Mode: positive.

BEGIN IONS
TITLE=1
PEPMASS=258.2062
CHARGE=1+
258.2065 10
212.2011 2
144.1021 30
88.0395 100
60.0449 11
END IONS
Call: Likely formula C14H27NO3 ([M+H]+, ion C14H28NO3+). tR 3.1 min.
Annotated peaks: 258.2065 precursor; 144.1021 C7H14NO2+; 88.0395 C3H6NO2+; 60.0449 C2H6NO+

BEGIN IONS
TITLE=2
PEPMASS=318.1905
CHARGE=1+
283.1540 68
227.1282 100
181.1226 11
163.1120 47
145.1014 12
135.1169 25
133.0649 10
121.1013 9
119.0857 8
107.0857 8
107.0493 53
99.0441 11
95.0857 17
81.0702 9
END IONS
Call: Likely formula C15H24O6 ([M+NH4]+, ion C15H28NO6+). tR 3.1 min.
Annotated peaks: 283.1540 C15H23O5+ loss of H2O + NH3; 227.1282 C12H19O4+ loss of C3H9NO2; 181.1226 C11H17O2+; 163.1120 C11H15O+; 145.1014 C11H13+; 135.1169 C10H15+; 133.0649 C9H9O+; 119.0857 C9H11+; 107.0857 C8H11+; 107.0493 C7H7O+; 99.0441 C5H7O2+; 95.0857 C7H11+; 81.0702 C6H9+

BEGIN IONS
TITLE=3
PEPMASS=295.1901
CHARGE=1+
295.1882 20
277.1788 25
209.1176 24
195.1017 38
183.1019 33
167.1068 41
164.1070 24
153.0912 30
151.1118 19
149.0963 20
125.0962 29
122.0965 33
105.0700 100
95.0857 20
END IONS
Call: Likely formula C17H26O4 ([M+H]+, ion C17H27O4+). tR 3.2 min.
Annotated peaks: 295.1882 precursor; 277.1788 C17H25O3+ loss of H2O; 209.1176 C12H17O3+ loss of C5H10O; 195.1017 C11H15O3+; 183.1019 C10H15O3+; 167.1068 C10H15O2+; 153.0912 C9H13O2+; 151.1118 C10H15O+; 149.0963 C10H13O+; 105.0700 C8H9+; 95.0857 C7H11+

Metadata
Source: Homo sapiens
Acquired on: Q Exactive
Run details: clinical group: healthy; material: vagina; extract: ethanol-water (9:1); method: C18 positive ESI, Q Exactive
Study: Amerindians UrbanizationGradient
